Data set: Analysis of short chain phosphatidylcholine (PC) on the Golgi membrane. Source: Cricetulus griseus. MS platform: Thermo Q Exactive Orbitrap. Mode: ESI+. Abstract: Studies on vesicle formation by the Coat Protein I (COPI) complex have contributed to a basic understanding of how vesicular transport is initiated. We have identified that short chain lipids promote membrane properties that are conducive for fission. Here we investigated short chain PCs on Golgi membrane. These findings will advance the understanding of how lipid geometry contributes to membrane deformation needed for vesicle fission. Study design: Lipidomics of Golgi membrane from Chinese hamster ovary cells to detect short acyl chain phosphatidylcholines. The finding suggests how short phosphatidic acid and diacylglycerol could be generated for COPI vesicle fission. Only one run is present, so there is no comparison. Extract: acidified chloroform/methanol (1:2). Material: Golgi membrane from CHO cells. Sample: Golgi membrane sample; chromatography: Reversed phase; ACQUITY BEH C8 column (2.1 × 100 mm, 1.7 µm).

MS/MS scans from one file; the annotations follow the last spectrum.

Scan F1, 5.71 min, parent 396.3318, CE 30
57.0707 27 C4H9+
60.0816 4
69.0705 12 C5H9+
71.0862 26 C5H11+
85.0289 26 C4H5O2+
85.1017 27 C6H13+
89.0601 100 C4H9O2+
90.0635 4
95.0859 7 C7H11+
99.1171 8 C7H15+
105.0701 7 C8H9+
107.0705 7 C4H11O3+
109.1013 9 C8H13+
115.0754 4
119.0491 16 C8H7O+
123.1168 9
125.0959 4
133.0858 47 C6H13O3+
134.0892 3
177.1119 8 C8H17O4+
285.0518 10
Scan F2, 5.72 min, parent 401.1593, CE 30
99.0443 3
111.0441 3
119.0492 100 C8H7O+
120.0526 7
315.1349 4
Scan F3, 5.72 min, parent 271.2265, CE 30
57.0707 69 C4H9+
69.0705 100 C5H9+
71.0862 38 C5H11+
81.0704 77 C6H9+
83.0860 79 C6H11+
95.0858 97 C7H11+
97.1015 55 C7H13+
99.0807 29 C6H11O+
107.0857 39 C8H11+
109.1014 92 C8H13+
111.1169 41 C8H15+
119.0493 39
121.1012 35 C9H13+
123.0806 27 C8H11O+
123.1170 61
135.1167 41 C10H15+
161.1322 30
169.0858 33
197.0807 30
217.1948 54 C16H25+ loss of 3 H2O
226.2163 28
269.2087 39
Scan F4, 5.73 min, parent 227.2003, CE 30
57.0707 45 C4H9+
69.0706 75 C5H9+
81.0704 41 C6H9+
83.0860 48 C6H11+
85.0652 36 C5H9O+
95.0859 81 C7H11+
97.1015 28 C7H13+
100.1124 61
107.0858 33 C8H11+
109.0649 27 C7H9O+
109.1013 78 C8H13+
121.1012 58 C9H13+
123.0804 68 C8H11O+
123.1168 43
125.0962 27 C8H13O+
135.1166 34
141.0001 32
149.0960 25
149.1322 27 C11H17+ loss of C3H10O2
151.1479 100 C11H19+ loss of C3H8O2
169.0857 40
191.1790 31 C14H23+ loss of 2 H2O
Scan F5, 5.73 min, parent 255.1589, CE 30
55.0551 11 C4H7+
57.0707 27 C4H9+
69.0706 40 C5H9+
81.0704 23 C6H9+
83.0860 29 C6H11+
95.0859 41 C7H11+
97.1015 19 C7H13+
107.0857 12 C8H11+
109.1013 52 C8H13+
111.1170 17 C8H15+
121.1012 16 C9H13+
123.1168 28
135.1166 18 C10H15+
137.0959 14 C9H13O+
137.1322 14 C10H17+
149.1323 21 C11H17+
151.1478 11 C11H19+
177.1635 12 C13H21+ loss of CH2O4
193.1585 12 C13H21O+ loss of CH2O3
195.1376 100 C12H19O2+ loss of C2H4O2
196.1411 14
237.1479 11
Scan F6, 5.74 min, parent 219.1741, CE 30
57.0707 4 C4H9+
83.0497 6 C5H7O+
95.0495 3 C6H7O+
95.0859 2 C7H11+
107.0857 3 C8H11+
119.0492 15 C8H7O+
119.0855 5 C9H11+
121.1013 3 C9H13+ loss of C6H10O
133.1012 2 C10H13+ loss of C5H10O
135.0803 4 C9H11O+ loss of C6H12
135.1167 4 C10H15+ loss of C5H8O
137.0959 4 C9H13O+ loss of C6H10
141.0002 5
149.1323 10 C11H17+ loss of C4H6O
159.1167 3 C12H15+ loss of C3H8O
163.1479 2 C12H19+ loss of C3H4O
173.1323 4 C13H17+ loss of C2H6O
177.1271 19 C12H17O+ loss of C3H6
178.1305 3
201.1270 3
203.1427 7 C14H19O+ loss of CH4
219.1740 100 C15H23O+ precursor
Scan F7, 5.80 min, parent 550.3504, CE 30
86.0969 5 C5H12N+
105.0700 6 C8H9+
119.0493 10 C8H7O+
121.0648 4 C8H9O+
184.0730 100 C5H15NO4P+
185.0765 4
Scan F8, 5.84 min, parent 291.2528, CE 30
57.0707 28 C4H9+
71.0862 30 C5H11+
85.1016 29 C6H13+
89.0601 100
90.0635 5
107.0705 8 C4H11O3+
133.0858 10
151.0963 11 C6H15O4+
Scan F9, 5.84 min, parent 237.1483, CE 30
57.0707 77 C4H9+
58.0740 4
69.0705 4
95.0858 5 C7H11+
109.1013 4 C8H13+
119.0491 4
121.1012 4 C9H13+
135.0803 6 C9H11O+
135.1166 5 C10H15+
137.0959 47 C9H13O+
138.0992 5
149.1323 17 C11H17+ loss of C3H4O3
163.0751 8 C10H11O2+ loss of C4H10O
173.1322 4
177.1271 100 C12H17O+ loss of C2H4O2
178.1304 14
179.1064 6 C11H15O2+ loss of C3H6O
191.1427 8 C13H19O+ loss of CH2O2
193.1584 11 C13H21O+ loss of CO2
201.1270 5 C14H17O+ loss of 2 H2O
219.1376 17 C14H19O2+ loss of H2O
237.1479 10 C14H21O3+ precursor
Scan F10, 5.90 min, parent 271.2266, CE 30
57.0707 70 C4H9+
69.0706 82 C5H9+
81.0704 73 C6H9+
83.0861 84 C6H11+
90.0554 32
95.0859 83 C7H11+
97.1016 62 C7H13+
107.0859 36 C8H11+
109.1014 100 C8H13+
111.0808 31 C7H11O+
111.1170 31 C8H15+
119.0493 54
121.1012 46 C9H13+
123.1168 71
135.1167 42 C10H15+
138.1276 59
141.0908 34 C8H13O2+
153.0908 34
169.0857 49
197.0804 40
226.2160 69
269.2077 45
Scan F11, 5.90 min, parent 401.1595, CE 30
105.0701 3
111.0443 5 C6H7O2+
119.0492 100 C8H7O+
120.0526 9
129.0546 4 C6H9O3+
315.1347 7
Scan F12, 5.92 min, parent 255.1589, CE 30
57.0707 20 C4H9+
69.0706 19 C5H9+
81.0704 13 C6H9+
83.0861 15 C6H11+
95.0859 22 C7H11+
97.1015 10 C7H13+
109.1014 32 C8H13+
111.1170 7 C8H15+
121.1012 9 C9H13+
123.1168 16
125.0960 6 C8H13O+
135.1167 9 C10H15+
137.0960 8 C9H13O+
137.1323 7 C10H17+
139.0751 9 C8H11O2+
149.1324 13 C11H17+
151.1479 12 C11H19+
167.1428 6 C11H19O+ loss of C3H4O3
177.1636 6 C13H21+ loss of CH2O4
191.1427 6 C13H19O+ loss of CH2O2 + H2O
195.1377 100 C12H19O2+ loss of C2H4O2
196.1410 16
Scan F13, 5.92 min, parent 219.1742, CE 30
55.0551 2 C4H7+
57.0707 4 C4H9+
83.0497 9 C5H7O+
93.0702 2 C7H9+
95.0495 4 C6H7O+
95.0859 2 C7H11+
107.0858 2 C8H11+
109.1013 2 C8H13+
119.0492 6 C8H7O+
119.0856 3 C9H11+
121.0648 2 C8H9O+ loss of C7H14
121.1012 3 C9H13+ loss of C6H10O
135.0803 2 C9H11O+ loss of C6H12
135.1166 3 C10H15+ loss of C5H8O
141.0003 4
149.1324 6 C11H17+ loss of C4H6O
159.1166 2 C12H15+ loss of C3H8O
165.0546 3
173.1322 3 C13H17+ loss of C2H6O
177.1272 9 C12H17O+ loss of C3H6
203.1429 6 C14H19O+ loss of CH4
219.1740 100 C15H23O+ precursor
Scan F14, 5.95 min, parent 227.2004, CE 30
57.0707 60 C4H9+
69.0706 79 C5H9+
71.0862 42 C5H11+
81.0705 44 C6H9+
83.0861 72 C6H11+
85.0653 41 C5H9O+
95.0859 97 C7H11+
97.1015 38 C7H13+
100.1123 58
107.0857 41 C8H11+
109.0650 46 C7H9O+
109.1014 88 C8H13+
111.1169 29 C8H15+
121.1013 72 C9H13+
123.0805 84 C8H11O+
123.1168 52
135.1169 44
141.0003 41
149.1324 37 C11H17+ loss of C3H10O2
151.1480 100 C11H19+ loss of C3H8O2
169.0856 58
191.1791 46 C14H23+ loss of 2 H2O
Scan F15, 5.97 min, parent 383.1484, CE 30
83.0497 4 C5H7O+
97.0651 8 C6H9O+
101.0599 5 C5H9O2+
105.0701 100 C8H9+
119.0492 50 C8H7O+
121.0648 9 C8H9O+
175.0152 3
233.1165 6
268.2629 14
331.1296 12
Scan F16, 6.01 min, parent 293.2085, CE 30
57.0707 33 C4H9+
71.0862 33 C5H11+
72.0895 3
83.0860 3
85.1016 28 C6H13+
86.1050 4
89.0601 100
90.0635 9
107.0704 8 C4H11O3+
119.0491 8
133.0857 12
151.0963 10
293.2081 5 C16H30NaO3+ precursor
Scan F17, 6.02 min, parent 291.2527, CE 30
57.0707 29 C4H9+
71.0862 29 C5H11+
85.1016 29 C6H13+
89.0601 100
90.0635 4
107.0704 6 C4H11O3+
133.0858 11
151.0963 11 C6H15O4+
Scan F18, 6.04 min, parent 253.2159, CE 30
55.0551 21 C4H7+
57.0343 25 C3H5O+
57.0707 41 C4H9+
67.0550 30 C5H7+
69.0706 67 C5H9+
71.0498 26 C4H7O+
71.0862 14 C5H11+
81.0704 65 C6H9+
83.0860 62 C6H11+
85.0653 21 C5H9O+
93.0702 14 C7H9+
95.0859 100 C7H11+
97.1015 41 C7H13+
107.0857 15 C8H11+
109.1013 75 C8H13+
111.1170 18 C8H15+
121.1012 26 C9H13+
123.1168 33
135.1166 23 C10H15+
137.1322 15 C10H17+
149.1323 12 C11H17+
195.1377 48 C12H19O2+ loss of C4H10
Scan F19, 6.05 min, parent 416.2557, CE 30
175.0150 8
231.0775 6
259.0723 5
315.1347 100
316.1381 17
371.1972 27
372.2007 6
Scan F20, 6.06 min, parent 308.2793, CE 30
57.0707 25 C4H9+
69.0705 5 C5H9+
71.0862 25 C5H11+
73.0655 3
83.0861 4 C6H11+
85.1017 26 C6H13+
89.0601 100
90.0636 6
95.0858 4 C7H11+
97.1015 3
99.1171 4 C7H15+
107.0705 9 C4H11O3+
109.1014 6 C8H13+
119.0492 9
123.1168 4
133.0858 25
151.0963 38 C6H15O4+
152.0578 13
156.0441 21

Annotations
F1 (396.3318): Likely formula C20H42O6 ([M+NH4]+, ion C20H46NO6+). Likely class: Organooxygen compounds.
Possible structures for C20H42O6 [M+NH4]+ (probability): 2-[2-[2-[2-(2-decoxyethoxy)ethoxy]ethoxy]ethoxy]ethanol, CCCCCCCCCCOCCOCCOCCOCCOCCO 0.42; CCCCCCC(C)CCOCCOCCOCCOCCOCCO 0.03; something else 0.55
F2 (401.1593): Likely formula C22H24O7 ([M+H]+, ion C22H25O7+). Confidence 0.94.
F3 (271.2265): The ion is C16H31O3+. Confidence 0.99.
Possible structures for C16H30O3 [M+H]+ (probability): 9-Oxohexadecanoic acid, CCCCCCCC(=O)CCCCCCCC(=O)O 0.24; 10-keto palmitic acid, CCCCCCC(=O)CCCCCCCCC(=O)O 0.05; something else 0.71
F4 (227.2003): Likely formula C14H26O2 ([M+H]+, ion C14H27O2+). Confidence 0.91.
F5 (255.1589): The ion is C14H23O4+.
F6 (219.1741): The ion is C15H23O+. Confidence 1.00.
F7 (550.3504): The ion is C27H53NO8P+. Likely class: Glycerophospholipids. Confidence 0.91.
F8 (291.2528): Likely formula C16H34O4 ([M+H]+, ion C16H35O4+). Likely class: Organooxygen compounds.
Possible structures for C16H34O4 [M+H]+ (probability): 2-[2-(2-decoxyethoxy)ethoxy]ethanol, CCCCCCCCCCOCCOCCOCCO 0.50; 2-[2-(2-decan-2-yloxyethoxy)ethoxy]ethanol, CCCCCCCCC(C)OCCOCCOCCO 0.04; something else 0.46
F9 (237.1483): The ion is C14H21O3+.
F10 (271.2266): The ion is C16H31O3+. Confidence 0.92.
F11 (401.1595): Likely formula C22H24O7 ([M+H]+, ion C22H25O7+).
F12 (255.1589): The ion is C14H23O4+.
F13 (219.1742): The ion is C15H23O+.
F14 (227.2004): Likely formula C14H26O2 ([M+H]+, ion C14H27O2+).
F15 (383.1484): The ion is C22H23O6+. Another ion of the same compound would help confirm this. Confidence 0.93.
F16 (293.2085): The ion is C16H30NaO3+. Another ion of the same compound would help confirm this.
F17 (291.2527): Likely formula C16H34O4 ([M+H]+, ion C16H35O4+). Confidence 0.99.
Possible structures for C16H34O4 [M+H]+ (probability): 2-[2-(2-decoxyethoxy)ethoxy]ethanol, CCCCCCCCCCOCCOCCOCCO 0.50; 2-[2-(2-decan-2-yloxyethoxy)ethoxy]ethanol, CCCCCCCCC(C)OCCOCCOCCO 0.04; something else 0.46
F18 (253.2159): The ion is C16H29O2+.
F19 (416.2557): Unassigned.
F20 (308.2793): Likely formula C16H34O4 ([M+NH4]+, ion C16H38NO4+). Confidence 0.94.
Possible structures for C16H34O4 [M+NH4]+ (probability): 2-[2-(2-decoxyethoxy)ethoxy]ethanol, CCCCCCCCCCOCCOCCOCCO 0.32; 2-[2-[2-(7-methylnonoxy)ethoxy]ethoxy]ethanol, CCC(C)CCCCCCOCCOCCOCCO 0.06; 2-[2-[2-(8-methylnonoxy)ethoxy]ethoxy]ethanol, CC(C)CCCCCCCOCCOCCOCCO 0.05; 2-[2-[2-(3-methylnonoxy)ethoxy]ethoxy]ethanol, CCCCCCC(C)CCOCCOCCOCCO 0.04; 2-[2-[2-(2-methylnonoxy)ethoxy]ethoxy]ethanol, CCCCCCCC(C)COCCOCCOCCO 0.03; something else 0.50
